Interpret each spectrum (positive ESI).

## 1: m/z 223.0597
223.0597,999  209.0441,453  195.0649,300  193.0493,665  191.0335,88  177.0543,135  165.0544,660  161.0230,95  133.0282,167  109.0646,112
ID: The ion is C11H11O5+. Estimated probability 1.00. Elutes at 7.2 min.
Annotated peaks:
109.0646: C7H9O+ (C4H2O4 lost)
133.0282: C8H5O2+ (C3H6O3 lost)
161.0230: C9H5O3+ (C2H6O2 lost)
165.0544: C9H9O3+ (C2H2O2 lost)
177.0543: C10H9O3+ (CH2O2 lost)
191.0335: C10H7O4+ (CH4O lost)
193.0493: C10H9O4+ (CH2O lost)
195.0649: C10H11O4+ (CO lost)
209.0441: C10H9O5+ (CH2 lost)
223.0597: C11H11O5+ precursor

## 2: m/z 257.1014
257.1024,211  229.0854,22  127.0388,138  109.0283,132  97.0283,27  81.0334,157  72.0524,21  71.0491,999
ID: The ion is C12H17O6+. Estimated probability 1.00. Elutes at 7.3 min.
Annotated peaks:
71.0491: C4H7O+ (C8H10O5 lost)
81.0334: C5H5O+ (C7H12O5 lost)
109.0283: C6H5O2+ (C6H12O4 lost)
127.0388: C6H7O3+ (C6H10O3 lost)
257.1024: C12H17O6+ precursor

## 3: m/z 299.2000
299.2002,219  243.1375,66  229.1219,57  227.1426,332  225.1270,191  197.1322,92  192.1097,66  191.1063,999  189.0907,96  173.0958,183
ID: The ion is C20H27O2+. Estimated probability 0.99. Elutes at 7.3 min.
Annotated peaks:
173.0958: C12H13O+ (C8H14O lost)
189.0907: C12H13O2+ (C8H14 lost)
191.1063: C12H15O2+ (C8H12 lost)
197.1322: C15H17+ (C5H10O2 lost)
225.1270: C16H17O+ (C4H10O lost)
227.1426: C16H19O+ (C4H8O lost)
229.1219: C15H17O2+ (C5H10 lost)
243.1375: C16H19O2+ (C4H8 lost)
299.2002: C20H27O2+ precursor

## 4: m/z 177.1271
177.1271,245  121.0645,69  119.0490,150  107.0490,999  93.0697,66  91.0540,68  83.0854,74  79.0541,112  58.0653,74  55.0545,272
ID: The ion is C12H17O+. May be an in-source fragment. Estimated probability 1.00. Elutes at 7.3 min.
Annotated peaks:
55.0545: C4H7+ (C8H10O lost)
79.0541: C6H7+ (C6H10O lost)
83.0854: C6H11+ (C6H6O lost)
91.0540: C7H7+ (C5H10O lost)
93.0697: C7H9+ (C5H8O lost)
107.0490: C7H7O+ (C5H10 lost)
119.0490: C8H7O+ (C4H10 lost)
121.0645: C8H9O+ (C4H8 lost)
177.1271: C12H17O+ precursor

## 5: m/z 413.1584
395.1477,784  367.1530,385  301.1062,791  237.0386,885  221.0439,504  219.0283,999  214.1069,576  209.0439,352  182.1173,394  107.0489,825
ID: The ion is C23H25O7+. Estimated probability 0.99. Elutes at 7.3 min.
Annotated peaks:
107.0489: C7H7O+
209.0439: C10H9O5+
219.0283: C11H7O5+ (C12H18O2 lost)
221.0439: C11H9O5+ (C12H16O2 lost)
237.0386: C11H9O6+ (C12H16O lost)
301.1062: C17H17O5+ (C6H8O2 lost)
367.1530: C22H23O5+ (CH2O2 lost)
395.1477: C23H23O6+ (H2O lost)

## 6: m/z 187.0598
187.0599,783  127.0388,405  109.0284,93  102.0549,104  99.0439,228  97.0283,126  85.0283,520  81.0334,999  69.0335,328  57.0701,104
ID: The ion is C8H11O5+. Estimated probability 1.00. Elutes at 7.4 min.
Possible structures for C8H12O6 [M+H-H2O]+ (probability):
0.24 CC(=O)OC1C(O)C2COC(O2)C1O
0.23 CC(=O)OC1C2OCC(O2)C(O)C1O
0.53 something else
Annotated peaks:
57.0701: C4H9+ (C4H2O5 lost)
69.0335: C4H5O+ (C4H6O4 lost)
81.0334: C5H5O+ (C3H6O4 lost)
85.0283: C4H5O2+ (C4H6O3 lost)
97.0283: C5H5O2+ (C3H6O3 lost)
99.0439: C5H7O2+ (C3H4O3 lost)
109.0284: C6H5O2+ (C2H6O3 lost)
127.0388: C6H7O3+ (C2H4O2 lost)
187.0599: C8H11O5+ precursor

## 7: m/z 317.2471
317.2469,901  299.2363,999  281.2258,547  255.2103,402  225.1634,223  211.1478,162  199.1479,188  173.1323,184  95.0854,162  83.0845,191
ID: Ion C21H33O2+, likely [M+H]+ of C21H32O2; structure open. Estimated probability 0.73. Elutes at 7.5 min.
Possible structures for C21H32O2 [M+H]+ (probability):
0.16 5beta-pregnan-3,20-dione, CC(=O)C1CCC2C3CCC4CC(=O)CCC4(C)C3CCC12C
0.04 CC12CCC(O)CC1=CCC1C2CCC2(C)C(CC=O)CCC12
0.80 something else
Annotated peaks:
83.0845: C6H11+
95.0854: C7H11+
173.1323: C13H17+ (C8H16O2 lost)
199.1479: C15H19+ (C6H14O2 lost)
255.2103: C19H27+ (C2H6O2 lost)
281.2258: C21H29+ (2 H2O lost)
299.2363: C21H31O+ (H2O lost)
317.2469: C21H33O2+ precursor

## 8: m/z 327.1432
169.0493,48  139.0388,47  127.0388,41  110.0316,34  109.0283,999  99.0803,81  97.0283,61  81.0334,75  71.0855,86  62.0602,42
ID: The ion is C16H23O7+. Estimated probability 0.99. Elutes at 7.5 min.
Annotated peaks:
71.0855: C5H11+
81.0334: C5H5O+
97.0283: C5H5O2+
99.0803: C6H11O+
109.0283: C6H5O2+
127.0388: C6H7O3+
139.0388: C7H7O3+ (C9H16O4 lost)
169.0493: C8H9O4+ (C8H14O3 lost)

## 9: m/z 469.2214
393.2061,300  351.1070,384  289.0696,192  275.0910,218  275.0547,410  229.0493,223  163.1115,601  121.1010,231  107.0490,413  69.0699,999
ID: The ion is C27H33O7+. Estimated probability 0.94. Elutes at 7.5 min.
Annotated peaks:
69.0699: C5H9+
107.0490: C7H7O+
121.1010: C9H13+
163.1115: C11H15O+
229.0493: C13H9O4+
275.0547: C14H11O6+ (C13H22O lost)
275.0910: C15H15O5+ (C12H18O2 lost)
289.0696: C15H13O6+ (C12H20O lost)
393.2061: C25H29O4+ (C2H4O3 lost)

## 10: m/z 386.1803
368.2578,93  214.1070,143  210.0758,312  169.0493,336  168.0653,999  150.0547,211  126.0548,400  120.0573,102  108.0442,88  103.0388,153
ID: The ion is C18H28NO8+. Estimated probability 0.99. Elutes at 7.5 min.
Annotated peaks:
103.0388: C4H7O3+
108.0442: C6H6NO+
120.0573: C8H8O+•
126.0548: C6H8NO2+
150.0547: C8H8NO2+
168.0653: C8H10NO3+
169.0493: C8H9O4+
210.0758: C10H12NO4+ (C8H16O4 lost)
214.1070: C10H16NO4+ (C8H12O4 lost)

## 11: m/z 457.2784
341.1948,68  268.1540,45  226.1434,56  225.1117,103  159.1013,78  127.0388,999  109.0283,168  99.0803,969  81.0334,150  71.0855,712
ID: The ion is C24H41O8+. Estimated probability 0.98. Elutes at 7.6 min.
Annotated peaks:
71.0855: C5H11+
81.0334: C5H5O+
99.0803: C6H11O+
109.0283: C6H5O2+
127.0388: C6H7O3+
159.1013: C8H15O3+
225.1117: C12H17O4+
341.1948: C18H29O6+ (C6H12O2 lost)

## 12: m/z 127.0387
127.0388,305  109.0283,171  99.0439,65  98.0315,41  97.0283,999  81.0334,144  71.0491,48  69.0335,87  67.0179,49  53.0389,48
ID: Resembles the [M+H]+ spectrum of Vanillin (COc1cc(C=O)ccc1O, m/z 153.0546); the precursor differs by -C2H2. 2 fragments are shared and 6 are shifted. So [M+H]+ of C6H6O3. Likely change: C2H2 fewer. The scaffold is a hypothesis. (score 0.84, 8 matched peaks). Elutes at 7.7 min.
Annotated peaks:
53.0389: C4H5+ (C2H2O3 lost)
69.0335: C4H5O+ (C2H2O2 lost)
71.0491: C4H7O+ (C2O2 lost)
81.0334: C5H5O+ (CH2O2 lost)
97.0283: C5H5O2+ (CH2O lost)
99.0439: C5H7O2+ (CO lost)
109.0283: C6H5O2+ (H2O lost)
127.0388: C6H7O3+ precursor

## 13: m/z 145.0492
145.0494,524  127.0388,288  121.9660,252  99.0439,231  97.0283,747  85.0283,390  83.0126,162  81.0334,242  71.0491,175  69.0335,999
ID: The ion is C6H9O4+. Estimated probability 1.00. Elutes at 7.7 min.
Annotated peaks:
69.0335: C4H5O+ (C2H4O3 lost)
71.0491: C4H7O+ (C2H2O3 lost)
81.0334: C5H5O+ (CH2O2 + H2O lost)
83.0126: C4H3O2+ (C2H6O2 lost)
85.0283: C4H5O2+ (C2H4O2 lost)
97.0283: C5H5O2+ (CH4O2 lost)
99.0439: C5H7O2+ (CH2O2 lost)
127.0388: C6H7O3+ (H2O lost)
145.0494: C6H9O4+ precursor

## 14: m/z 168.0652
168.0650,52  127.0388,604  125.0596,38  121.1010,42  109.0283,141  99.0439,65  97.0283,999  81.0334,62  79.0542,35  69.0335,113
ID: The ion is C8H10NO3+. Estimated probability 0.96. Elutes at 7.7 min.
Annotated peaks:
69.0335: C4H5O+ (C4H5NO2 lost)
81.0334: C5H5O+ (C3H5NO2 lost)
97.0283: C5H5O2+ (C3H5NO lost)
99.0439: C5H7O2+ (C3H3NO lost)
109.0283: C6H5O2+ (C2H5NO lost)
127.0388: C6H7O3+ (C2H3N lost)
168.0650: C8H10NO3+ precursor

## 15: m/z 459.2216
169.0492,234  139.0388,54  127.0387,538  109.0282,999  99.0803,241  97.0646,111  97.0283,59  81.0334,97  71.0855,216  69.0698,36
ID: The ion is C22H35O10+. Estimated probability 0.98. Elutes at 7.8 min.
Annotated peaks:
71.0855: C5H11+
81.0334: C5H5O+
97.0283: C5H5O2+
97.0646: C6H9O+
99.0803: C6H11O+
109.0282: C6H5O2+
127.0387: C6H7O3+
139.0388: C7H7O3+
169.0492: C8H9O4+

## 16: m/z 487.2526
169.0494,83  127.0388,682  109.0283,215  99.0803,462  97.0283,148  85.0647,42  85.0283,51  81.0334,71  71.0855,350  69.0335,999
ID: The ion is C24H39O10+. Class: Saccharolipids. Estimated probability 0.99. Elutes at 7.9 min.
Annotated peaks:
69.0335: C4H5O+
71.0855: C5H11+
81.0334: C5H5O+
85.0283: C4H5O2+
85.0647: C5H9O+
97.0283: C5H5O2+
99.0803: C6H11O+
109.0283: C6H5O2+
127.0388: C6H7O3+
169.0494: C8H9O4+

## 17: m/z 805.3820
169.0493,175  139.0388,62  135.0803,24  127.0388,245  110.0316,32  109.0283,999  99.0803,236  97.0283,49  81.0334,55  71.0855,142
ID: The ion is C38H61O18+. Estimated probability 0.97. Elutes at 7.9 min.
Annotated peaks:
71.0855: C5H11+
81.0334: C5H5O+
97.0283: C5H5O2+
99.0803: C6H11O+
109.0283: C6H5O2+
127.0388: C6H7O3+
139.0388: C7H7O3+
169.0493: C8H9O4+

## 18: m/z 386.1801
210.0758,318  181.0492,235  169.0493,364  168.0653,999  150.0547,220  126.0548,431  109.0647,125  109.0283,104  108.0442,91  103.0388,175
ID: The ion is C18H28NO8+. Estimated probability 0.99. Elutes at 7.9 min.
Annotated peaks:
103.0388: C4H7O3+
108.0442: C6H6NO+
109.0283: C6H5O2+
109.0647: C7H9O+
126.0548: C6H8NO2+
150.0547: C8H8NO2+
168.0653: C8H10NO3+
169.0493: C8H9O4+
181.0492: C9H9O4+
210.0758: C10H12NO4+ (C8H16O4 lost)

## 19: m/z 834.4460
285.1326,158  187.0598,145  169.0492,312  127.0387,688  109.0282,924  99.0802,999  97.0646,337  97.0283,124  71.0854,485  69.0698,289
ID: Ion C40H68NO17+, likely [M+NH4]+ of C40H64O17; structure open. Estimated probability 0.93. Elutes at 8.0 min.
Annotated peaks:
69.0698: C5H9+
71.0854: C5H11+
97.0283: C5H5O2+
97.0646: C6H9O+
99.0802: C6H11O+
109.0282: C6H5O2+
127.0387: C6H7O3+
169.0492: C8H9O4+
187.0598: C8H11O5+
285.1326: C14H21O6+

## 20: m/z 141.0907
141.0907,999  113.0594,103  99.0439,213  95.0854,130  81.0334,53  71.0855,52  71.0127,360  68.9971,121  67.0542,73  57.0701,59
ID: The ion is C8H13O2+. Estimated probability 1.00. Elutes at 8.1 min.
Annotated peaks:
57.0701: C4H9+ (C4H4O2 lost)
67.0542: C5H7+ (C3H6O2 lost)
68.9971: C3HO2+ (C5H12 lost)
71.0127: C3H3O2+ (C5H10 lost)
71.0855: C5H11+ (C3H2O2 lost)
81.0334: C5H5O+ (C3H8O lost)
95.0854: C7H11+ (CH2O2 lost)
99.0439: C5H7O2+ (C3H6 lost)
113.0594: C6H9O2+ (C2H4 lost)
141.0907: C8H13O2+ precursor

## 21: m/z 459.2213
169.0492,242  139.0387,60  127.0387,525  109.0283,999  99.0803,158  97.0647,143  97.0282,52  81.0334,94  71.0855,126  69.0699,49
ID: The ion is C22H35O10+. Estimated probability 0.98. Elutes at 8.1 min.
Annotated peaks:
69.0699: C5H9+
71.0855: C5H11+
81.0334: C5H5O+
97.0282: C5H5O2+
97.0647: C6H9O+
99.0803: C6H11O+
109.0283: C6H5O2+
127.0387: C6H7O3+
139.0387: C7H7O3+
169.0492: C8H9O4+

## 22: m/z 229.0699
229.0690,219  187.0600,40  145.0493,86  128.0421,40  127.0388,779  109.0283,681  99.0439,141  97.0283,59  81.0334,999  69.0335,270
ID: The ion is C10H13O6+. Estimated probability 1.00. Elutes at 8.1 min.
Annotated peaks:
69.0335: C4H5O+ (C6H8O5 lost)
81.0334: C5H5O+ (C5H8O5 lost)
97.0283: C5H5O2+ (C5H8O4 lost)
99.0439: C5H7O2+ (C5H6O4 lost)
109.0283: C6H5O2+ (C4H8O4 lost)
127.0388: C6H7O3+ (C4H6O3 lost)
145.0493: C6H9O4+ (C4H4O2 lost)
229.0690: C10H13O6+ precursor

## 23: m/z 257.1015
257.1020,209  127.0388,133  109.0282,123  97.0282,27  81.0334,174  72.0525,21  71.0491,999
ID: The ion is C12H17O6+. Estimated probability 1.00. Elutes at 8.2 min.
Annotated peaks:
71.0491: C4H7O+ (C8H10O5 lost)
81.0334: C5H5O+ (C7H12O5 lost)
109.0282: C6H5O2+ (C6H12O4 lost)
127.0388: C6H7O3+ (C6H10O3 lost)
257.1020: C12H17O6+ precursor

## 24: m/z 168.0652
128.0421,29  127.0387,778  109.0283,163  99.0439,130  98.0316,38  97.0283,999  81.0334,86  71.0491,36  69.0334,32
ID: The ion is C8H10NO3+. Estimated probability 0.96. Elutes at 8.2 min.
Annotated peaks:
81.0334: C5H5O+ (C3H5NO2 lost)
97.0283: C5H5O2+ (C3H5NO lost)
99.0439: C5H7O2+ (C3H3NO lost)
109.0283: C6H5O2+ (C2H5NO lost)
127.0387: C6H7O3+ (C2H3N lost)

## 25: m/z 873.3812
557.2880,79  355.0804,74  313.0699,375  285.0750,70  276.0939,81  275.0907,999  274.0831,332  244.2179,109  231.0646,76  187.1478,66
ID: No confident match or formula. Elutes at 8.3 min.

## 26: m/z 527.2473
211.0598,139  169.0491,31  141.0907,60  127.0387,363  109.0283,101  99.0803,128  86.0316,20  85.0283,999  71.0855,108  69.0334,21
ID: Best ion formula, uncertain: C26H39O11+. Estimated probability 0.72. Elutes at 8.3 min.
Annotated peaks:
71.0855: C5H11+
85.0283: C4H5O2+
99.0803: C6H11O+
109.0283: C6H5O2+
127.0387: C6H7O3+
141.0907: C8H13O2+
211.0598: C10H11O5+

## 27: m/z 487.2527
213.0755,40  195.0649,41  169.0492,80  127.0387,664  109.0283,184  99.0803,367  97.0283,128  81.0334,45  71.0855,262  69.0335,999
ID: The ion is C24H39O10+. Class: Saccharolipids. Estimated probability 0.99. Elutes at 8.4 min.
Annotated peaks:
69.0335: C4H5O+
71.0855: C5H11+
81.0334: C5H5O+
97.0283: C5H5O2+
99.0803: C6H11O+
109.0283: C6H5O2+
127.0387: C6H7O3+
169.0492: C8H9O4+
195.0649: C10H11O4+

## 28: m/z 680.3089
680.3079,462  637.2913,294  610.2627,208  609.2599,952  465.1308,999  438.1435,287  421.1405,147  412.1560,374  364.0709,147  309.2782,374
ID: No confident match or formula. Elutes at 8.4 min.

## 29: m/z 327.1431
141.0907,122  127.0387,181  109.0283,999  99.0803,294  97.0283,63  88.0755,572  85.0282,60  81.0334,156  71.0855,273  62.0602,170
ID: The ion is C16H23O7+. Estimated probability 0.99. Elutes at 8.5 min.
Annotated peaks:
71.0855: C5H11+
81.0334: C5H5O+
85.0282: C4H5O2+
97.0283: C5H5O2+
99.0803: C6H11O+
109.0283: C6H5O2+
127.0387: C6H7O3+
141.0907: C8H13O2+ (C8H10O5 lost)

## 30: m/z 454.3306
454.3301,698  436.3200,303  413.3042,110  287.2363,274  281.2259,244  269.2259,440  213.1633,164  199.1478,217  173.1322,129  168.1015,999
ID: The ion is C29H44NO3+. Estimated probability 0.98. Elutes at 8.5 min.
Annotated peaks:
168.1015: C9H14NO2+
173.1322: C13H17+
199.1478: C15H19+
213.1633: C16H21+
269.2259: C20H29+ (C9H15NO3 lost)
281.2259: C21H29+ (C8H15NO3 lost)
287.2363: C20H31O+ (C9H13NO2 lost)
413.3042: C27H41O3+ (C2H3N lost)
436.3200: C29H42NO2+ (H2O lost)
454.3301: C29H44NO3+ precursor

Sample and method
Source: Alternaria
Mass spectrometer: Q Exactive
Extract: ethyl acetate
Time: 3 weeks
Method: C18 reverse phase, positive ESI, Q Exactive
Material: fungal culture extract
Title: Chemical and Genetic Fungal Diversity
Accession: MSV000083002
